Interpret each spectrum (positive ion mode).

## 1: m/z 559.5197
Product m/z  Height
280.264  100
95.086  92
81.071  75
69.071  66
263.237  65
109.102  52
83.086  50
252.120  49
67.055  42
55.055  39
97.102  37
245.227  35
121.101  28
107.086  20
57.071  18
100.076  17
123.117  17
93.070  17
Ion formula C36H67N2O2+; adduct and structure open. Likely class: Fatty Acyls. Confidence 0.99. CE 27.5.
Annotated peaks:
- 55.055: C4H7+
- 57.071: C4H9+
- 67.055: C5H7+
- 69.071: C5H9+
- 81.071: C6H9+
- 83.086: C6H11+
- 93.070: C7H9+
- 95.086: C7H11+
- 97.102: C7H13+
- 100.076: C5H10NO+
- 107.086: C8H11+
- 109.102: C8H13+
- 121.101: C9H13+
- 123.117: C9H15+
- 245.227: C18H29+
- 263.237: C18H31O+
- 280.264: C18H34NO+

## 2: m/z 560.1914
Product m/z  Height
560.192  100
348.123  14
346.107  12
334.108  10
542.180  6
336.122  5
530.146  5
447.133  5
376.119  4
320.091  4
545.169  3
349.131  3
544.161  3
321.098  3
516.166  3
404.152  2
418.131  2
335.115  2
Precursor ion composition C31H30NO9+; no structure assigned. CE 27.5.
Annotated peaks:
- 320.091: C19H14NO4+
- 321.098: C16H17O7+
- 334.108: C20H16NO4+
- 335.115: C20H17NO4+•
- 336.122: C20H18NO4+
- 346.107: C21H16NO4+
- 348.123: C21H18NO4+
- 349.131: C21H19NO4+•
- 376.119: C22H18NO5+
- 418.131: C24H20NO6+
- 447.133: C25H21NO7+•
- 516.166: C29H26NO8+ (loss of C2H4O)
- 530.146: C29H24NO9+ (loss of C2H6)
- 542.180: C31H28NO8+ (loss of H2O)
- 544.161: C30H26NO9+ (loss of CH4)
- 545.169: C30H27NO9+•
- 560.192: precursor

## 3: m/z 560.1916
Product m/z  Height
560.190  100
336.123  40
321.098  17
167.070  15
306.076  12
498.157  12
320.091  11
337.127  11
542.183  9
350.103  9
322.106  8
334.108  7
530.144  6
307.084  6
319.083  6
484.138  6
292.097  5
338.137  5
Ion C31H30NO9+; neutral C31H29NO9, RDBE 18; structure open. CE 27.5.
Annotated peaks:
- 167.070: C9H11O3+
- 292.097: C18H14NO3+
- 306.076: C18H12NO4+
- 307.084: C18H13NO4+•
- 319.083: C16H15O7+
- 320.091: C19H14NO4+
- 321.098: C16H17O7+
- 322.106: C16H18O7+•
- 334.108: C20H16NO4+
- 336.123: C20H18NO4+
- 338.137: C17H22O7+•
- 350.103: C20H16NO5+
- 484.138: C28H22NO7+ (loss of C3H8O2)
- 498.157: C29H24NO7+ (loss of C2H6O2)
- 530.144: C29H24NO9+ (loss of C2H6)
- 542.183: C31H28NO8+ (loss of H2O)
- 560.190: precursor

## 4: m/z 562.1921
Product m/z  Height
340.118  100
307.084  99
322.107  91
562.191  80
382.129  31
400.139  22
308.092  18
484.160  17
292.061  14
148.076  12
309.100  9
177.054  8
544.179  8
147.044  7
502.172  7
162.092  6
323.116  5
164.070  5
Ion formula C27H32NO12+; adduct and structure open. Confidence 0.97. CE 27.5.
Annotated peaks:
- 147.044: C9H7O2+
- 148.076: C9H10NO+
- 162.092: C10H12NO+
- 164.070: C9H10NO2+
- 177.054: C10H9O3+
- 292.061: C17H10NO4+
- 307.084: C18H13NO4+•
- 308.092: C18H14NO4+
- 322.107: C19H16NO4+
- 340.118: C19H18NO5+
- 382.129: C21H20NO6+
- 400.139: C21H22NO7+
- 484.160: C25H26NO9+ (loss of C2H6O3)
- 502.172: C25H28NO10+ (loss of C2H4O2)
- 562.191: precursor

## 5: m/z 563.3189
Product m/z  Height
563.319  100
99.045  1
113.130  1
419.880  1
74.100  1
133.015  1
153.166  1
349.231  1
No annotation. CE 27.5.

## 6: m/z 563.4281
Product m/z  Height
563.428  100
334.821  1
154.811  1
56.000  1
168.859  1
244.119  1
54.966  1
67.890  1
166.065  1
No confident match or formula. CE 27.5.

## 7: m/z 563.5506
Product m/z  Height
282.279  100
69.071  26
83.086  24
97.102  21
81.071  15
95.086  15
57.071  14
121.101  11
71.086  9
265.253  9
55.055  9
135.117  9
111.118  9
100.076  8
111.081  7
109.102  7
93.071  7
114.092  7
Ion formula C36H71N2O2+; adduct and structure open. Confidence 1.00. CE 27.5.
Annotated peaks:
- 55.055: C4H7+
- 57.071: C4H9+
- 69.071: C5H9+
- 71.086: C5H11+
- 81.071: C6H9+
- 83.086: C6H11+
- 93.071: C7H9+
- 95.086: C7H11+
- 97.102: C7H13+
- 100.076: C5H10NO+
- 109.102: C8H13+
- 111.081: C7H11O+
- 111.118: C8H15+
- 114.092: C6H12NO+
- 121.101: C9H13+
- 135.117: C10H15+
- 265.253: C18H33O+
- 282.279: C18H36NO+

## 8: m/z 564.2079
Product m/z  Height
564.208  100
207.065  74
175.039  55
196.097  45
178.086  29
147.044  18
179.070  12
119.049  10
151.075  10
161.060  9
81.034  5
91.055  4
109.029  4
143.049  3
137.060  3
Likely formula C27H33NO12 ([M+H]+, ion C27H34NO12+). Confidence 0.99. CE 27.5.
Annotated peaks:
- 81.034: C5H5O+
- 91.055: C7H7+
- 109.029: C6H5O2+
- 119.049: C8H7O+
- 137.060: C8H9O2+
- 143.049: C10H7O+
- 147.044: C9H7O2+
- 151.075: C9H11O2+
- 161.060: C10H9O2+
- 175.039: C10H7O3+
- 178.086: C10H12NO2+
- 179.070: C10H11O3+
- 196.097: C10H14NO3+
- 207.065: C11H11O4+
- 564.208: precursor

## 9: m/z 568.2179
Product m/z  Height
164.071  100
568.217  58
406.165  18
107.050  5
Likely formula C30H33NO10 ([M+H]+, ion C30H34NO10+). Confidence 0.98. CE 27.5.
Annotated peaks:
- 107.050: C7H7O+
- 164.071: C9H10NO2+
- 406.165: C24H24NO5+
- 568.217: precursor

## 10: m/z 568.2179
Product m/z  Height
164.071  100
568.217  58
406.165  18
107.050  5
Likely formula C30H33NO10 ([M+H]+, ion C30H34NO10+). Confidence 0.98. CE 27.5.
Annotated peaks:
- 107.050: C7H7O+
- 164.071: C9H10NO2+
- 406.165: C24H24NO5+
- 568.217: precursor

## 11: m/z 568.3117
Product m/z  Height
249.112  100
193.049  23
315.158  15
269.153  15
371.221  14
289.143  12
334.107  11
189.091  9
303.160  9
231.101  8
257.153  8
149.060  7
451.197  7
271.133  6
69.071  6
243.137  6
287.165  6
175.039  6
Likely formula C29H42O10 ([M+NH4]+, ion C29H46NO10+). Confidence 0.98. CE 27.5.
Annotated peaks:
- 69.071: C5H9+
- 149.060: C9H9O2+
- 175.039: C10H7O3+
- 189.091: C12H13O2+
- 193.049: C10H9O4+
- 231.101: C14H15O3+
- 243.137: C16H19O2+
- 249.112: C14H17O4+
- 257.153: C17H21O2+
- 269.153: C18H21O2+
- 271.133: C17H19O3+
- 287.165: C18H23O3+
- 289.143: C17H21O4+
- 303.160: C18H23O4+
- 315.158: C19H23O4+
- 371.221: C23H31O4+
- 451.197: C23H31O9+

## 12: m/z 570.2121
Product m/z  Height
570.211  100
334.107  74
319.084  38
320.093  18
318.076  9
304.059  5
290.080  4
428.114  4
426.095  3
No confident match or formula. CE 27.5.

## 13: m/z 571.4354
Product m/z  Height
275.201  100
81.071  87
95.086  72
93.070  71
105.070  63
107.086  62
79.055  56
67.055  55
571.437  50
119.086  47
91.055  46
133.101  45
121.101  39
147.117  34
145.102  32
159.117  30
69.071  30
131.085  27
Ion formula C36H59O5+; adduct and structure open. Confidence 0.95. CE 27.5.
Annotated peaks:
- 67.055: C5H7+
- 69.071: C5H9+
- 79.055: C6H7+
- 81.071: C6H9+
- 91.055: C7H7+
- 93.070: C7H9+
- 95.086: C7H11+
- 105.070: C8H9+
- 107.086: C8H11+
- 119.086: C9H11+
- 121.101: C9H13+
- 131.085: C10H11+
- 133.101: C10H13+
- 145.102: C11H13+
- 147.117: C11H15+
- 159.117: C12H15+
- 275.201: C18H27O2+
- 571.437: precursor

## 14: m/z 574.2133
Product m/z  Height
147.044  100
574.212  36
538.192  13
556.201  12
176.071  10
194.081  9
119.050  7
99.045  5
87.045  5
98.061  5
Ion formula C25H36NO14+; adduct and structure open. Confidence 1.00. CE 27.5.
Annotated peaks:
- 87.045: C4H7O2+
- 98.061: C5H8NO+
- 99.045: C5H7O2+
- 119.050: C8H7O+
- 147.044: C9H7O2+
- 176.071: C10H10NO2+
- 194.081: C10H12NO3+
- 538.192: C25H32NO12+ (loss of 2 H2O)
- 556.201: C25H34NO13+ (loss of H2O)
- 574.212: precursor

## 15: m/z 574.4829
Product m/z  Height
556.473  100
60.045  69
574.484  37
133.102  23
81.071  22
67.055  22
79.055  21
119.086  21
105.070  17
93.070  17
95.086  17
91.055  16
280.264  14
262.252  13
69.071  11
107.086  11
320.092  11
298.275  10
Ion formula C36H64NO4+; adduct and structure open. Confidence 1.00. CE 27.5.
Annotated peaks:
- 60.045: C2H6NO+
- 67.055: C5H7+
- 69.071: C5H9+
- 79.055: C6H7+
- 81.071: C6H9+
- 91.055: C7H7+
- 93.070: C7H9+
- 95.086: C7H11+
- 105.070: C8H9+
- 107.086: C8H11+
- 119.086: C9H11+
- 133.102: C10H13+
- 262.252: C18H32N+
- 280.264: C18H34NO+
- 298.275: C18H36NO2+
- 556.473: C36H62NO3+ (loss of H2O)
- 574.484: precursor

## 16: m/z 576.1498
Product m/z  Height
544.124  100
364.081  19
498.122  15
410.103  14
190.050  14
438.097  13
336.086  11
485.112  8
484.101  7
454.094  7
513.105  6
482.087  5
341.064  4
Unknown. CE 27.5.

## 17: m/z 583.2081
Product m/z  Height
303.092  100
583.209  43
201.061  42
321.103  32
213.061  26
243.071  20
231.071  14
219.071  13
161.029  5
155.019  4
Unknown. CE 27.5.

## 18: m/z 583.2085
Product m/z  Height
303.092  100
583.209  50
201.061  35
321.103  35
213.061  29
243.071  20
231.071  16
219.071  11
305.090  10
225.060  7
No confident match or formula. CE 27.5.

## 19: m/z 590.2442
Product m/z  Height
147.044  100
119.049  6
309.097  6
Likely formula C26H36O14 ([M+NH4]+, ion C26H40NO14+). Confidence 0.99. CE 27.5.
Annotated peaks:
- 119.049: C8H7O+
- 147.044: C9H7O2+
- 309.097: C15H17O7+

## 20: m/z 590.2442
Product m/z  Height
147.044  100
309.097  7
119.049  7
Likely formula C26H36O14 ([M+NH4]+, ion C26H40NO14+). Confidence 0.99. CE 27.5.
Annotated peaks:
- 119.049: C8H7O+
- 147.044: C9H7O2+
- 309.097: C15H17O7+

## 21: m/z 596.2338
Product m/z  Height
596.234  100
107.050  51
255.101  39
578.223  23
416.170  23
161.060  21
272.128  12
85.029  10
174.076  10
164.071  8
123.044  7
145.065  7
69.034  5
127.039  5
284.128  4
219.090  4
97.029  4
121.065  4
Likely formula C28H37NO13 ([M+H]+, ion C28H38NO13+). Likely class: Isoquinolines and derivatives. Confidence 0.99. CE 27.5.
Annotated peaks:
- 69.034: C4H5O+
- 85.029: C4H5O2+
- 97.029: C5H5O2+
- 107.050: C7H7O+
- 121.065: C8H9O+
- 123.044: C7H7O2+
- 127.039: C6H7O3+
- 145.065: C10H9O+
- 161.060: C10H9O2+
- 164.071: C9H10NO2+
- 174.076: C7H12NO4+
- 255.101: C16H15O3+
- 272.128: C16H18NO3+
- 284.128: C17H18NO3+
- 416.170: C22H26NO7+
- 578.223: C28H36NO12+ (loss of H2O)
- 596.234: precursor

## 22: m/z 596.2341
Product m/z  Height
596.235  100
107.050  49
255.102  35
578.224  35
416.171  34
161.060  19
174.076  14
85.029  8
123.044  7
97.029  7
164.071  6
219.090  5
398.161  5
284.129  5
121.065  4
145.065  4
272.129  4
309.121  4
Ion formula C28H38NO13+; adduct and structure open. Confidence 1.00. CE 27.5.
Annotated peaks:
- 85.029: C4H5O2+
- 97.029: C5H5O2+
- 107.050: C7H7O+
- 121.065: C8H9O+
- 123.044: C7H7O2+
- 145.065: C10H9O+
- 161.060: C10H9O2+
- 164.071: C9H10NO2+
- 174.076: C7H12NO4+
- 255.102: C16H15O3+
- 272.129: C16H18NO3+
- 284.129: C17H18NO3+
- 398.161: C22H24NO6+
- 416.171: C22H26NO7+
- 578.224: C28H36NO12+ (loss of H2O)
- 596.235: precursor

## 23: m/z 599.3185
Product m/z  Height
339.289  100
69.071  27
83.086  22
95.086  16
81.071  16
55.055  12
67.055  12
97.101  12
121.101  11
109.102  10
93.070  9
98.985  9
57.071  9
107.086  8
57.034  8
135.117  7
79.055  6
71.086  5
[M+H]+ of LPI 18:1, C27H51O12P. Confidence 0.94. CE 27.5.
Annotated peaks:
- 55.055: C4H7+
- 57.034: C3H5O+
- 57.071: C4H9+
- 67.055: C5H7+
- 69.071: C5H9+
- 71.086: C5H11+
- 79.055: C6H7+
- 81.071: C6H9+
- 83.086: C6H11+
- 93.070: C7H9+
- 95.086: C7H11+
- 97.101: C7H13+
- 98.985: H4O4P+
- 107.086: C8H11+
- 109.102: C8H13+
- 121.101: C9H13+
- 135.117: C10H15+
- 339.289: C21H39O3+

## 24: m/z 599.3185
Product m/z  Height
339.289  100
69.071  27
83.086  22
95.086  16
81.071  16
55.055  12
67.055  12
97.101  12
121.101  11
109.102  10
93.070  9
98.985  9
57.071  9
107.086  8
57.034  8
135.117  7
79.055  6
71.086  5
[M+H]+ of LPI 18:1, C27H51O12P. Confidence 0.94. CE 27.5.
Annotated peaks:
- 55.055: C4H7+
- 57.034: C3H5O+
- 57.071: C4H9+
- 67.055: C5H7+
- 69.071: C5H9+
- 71.086: C5H11+
- 79.055: C6H7+
- 81.071: C6H9+
- 83.086: C6H11+
- 93.070: C7H9+
- 95.086: C7H11+
- 97.101: C7H13+
- 98.985: H4O4P+
- 107.086: C8H11+
- 109.102: C8H13+
- 121.101: C9H13+
- 135.117: C10H15+
- 339.289: C21H39O3+

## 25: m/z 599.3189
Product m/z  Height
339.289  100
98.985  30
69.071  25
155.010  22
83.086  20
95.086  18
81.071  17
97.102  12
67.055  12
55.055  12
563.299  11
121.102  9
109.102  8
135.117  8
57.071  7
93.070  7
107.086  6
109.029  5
[M+H]+ of LPI 18:1, C27H51O12P. Confidence 0.95. CE 27.5.
Annotated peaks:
- 55.055: C4H7+
- 57.071: C4H9+
- 67.055: C5H7+
- 69.071: C5H9+
- 81.071: C6H9+
- 83.086: C6H11+
- 93.070: C7H9+
- 95.086: C7H11+
- 97.102: C7H13+
- 98.985: H4O4P+
- 107.086: C8H11+
- 109.029: C6H5O2+
- 109.102: C8H13+
- 121.102: C9H13+
- 135.117: C10H15+
- 155.010: C3H8O5P+
- 339.289: C21H39O3+
- 563.299: C27H48O10P+ (loss of 2 H2O)

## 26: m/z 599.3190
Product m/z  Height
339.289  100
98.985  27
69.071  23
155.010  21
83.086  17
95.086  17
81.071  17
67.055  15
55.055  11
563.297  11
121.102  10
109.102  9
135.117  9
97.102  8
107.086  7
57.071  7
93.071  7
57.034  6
[M+H]+ of LPI 18:1, C27H51O12P. Confidence 0.96. CE 27.5.
Annotated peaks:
- 57.034: C3H5O+
- 57.071: C4H9+
- 67.055: C5H7+
- 69.071: C5H9+
- 81.071: C6H9+
- 83.086: C6H11+
- 93.071: C7H9+
- 95.086: C7H11+
- 97.102: C7H13+
- 98.985: H4O4P+
- 107.086: C8H11+
- 109.102: C8H13+
- 121.102: C9H13+
- 135.117: C10H15+
- 155.010: C3H8O5P+
- 339.289: C21H39O3+
- 563.297: C27H48O10P+ (loss of 2 H2O)

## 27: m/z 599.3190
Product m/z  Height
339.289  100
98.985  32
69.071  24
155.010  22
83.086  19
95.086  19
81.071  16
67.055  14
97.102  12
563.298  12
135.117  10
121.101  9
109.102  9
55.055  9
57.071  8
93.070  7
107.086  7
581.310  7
[M+H]+ of LPI 18:1, C27H51O12P. Confidence 0.95. CE 27.5.
Annotated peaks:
- 55.055: C4H7+
- 57.071: C4H9+
- 67.055: C5H7+
- 69.071: C5H9+
- 81.071: C6H9+
- 83.086: C6H11+
- 93.070: C7H9+
- 95.086: C7H11+
- 97.102: C7H13+
- 98.985: H4O4P+
- 107.086: C8H11+
- 109.102: C8H13+
- 121.101: C9H13+
- 135.117: C10H15+
- 155.010: C3H8O5P+
- 339.289: C21H39O3+
- 563.298: C27H48O10P+ (loss of 2 H2O)
- 581.310: C27H50O11P+ (loss of H2O)

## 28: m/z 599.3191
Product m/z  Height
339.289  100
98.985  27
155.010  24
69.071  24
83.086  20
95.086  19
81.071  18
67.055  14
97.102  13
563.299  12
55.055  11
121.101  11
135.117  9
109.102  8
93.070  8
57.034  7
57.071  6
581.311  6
[M+H]+ of LPI 18:1, C27H51O12P. Confidence 0.95. CE 27.5.
Annotated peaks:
- 55.055: C4H7+
- 57.034: C3H5O+
- 57.071: C4H9+
- 67.055: C5H7+
- 69.071: C5H9+
- 81.071: C6H9+
- 83.086: C6H11+
- 93.070: C7H9+
- 95.086: C7H11+
- 97.102: C7H13+
- 98.985: H4O4P+
- 109.102: C8H13+
- 121.101: C9H13+
- 135.117: C10H15+
- 155.010: C3H8O5P+
- 339.289: C21H39O3+
- 563.299: C27H48O10P+ (loss of 2 H2O)
- 581.311: C27H50O11P+ (loss of H2O)

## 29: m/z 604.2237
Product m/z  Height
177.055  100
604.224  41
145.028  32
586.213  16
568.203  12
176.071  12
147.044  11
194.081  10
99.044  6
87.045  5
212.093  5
Ion formula probably C26H38NO15+. Confidence 0.84. CE 27.5.
Annotated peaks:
- 87.045: C4H7O2+
- 99.044: C5H7O2+
- 145.028: C9H5O2+
- 147.044: C9H7O2+
- 176.071: C10H10NO2+
- 177.055: C10H9O3+
- 194.081: C10H12NO3+
- 212.093: C10H14NO4+
- 568.203: C26H34NO13+ (loss of 2 H2O)
- 586.213: C26H36NO14+ (loss of H2O)
- 604.224: precursor

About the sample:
Source given for the study: Coptis chinensis
Mass spectrometer: Q Exactive
Project: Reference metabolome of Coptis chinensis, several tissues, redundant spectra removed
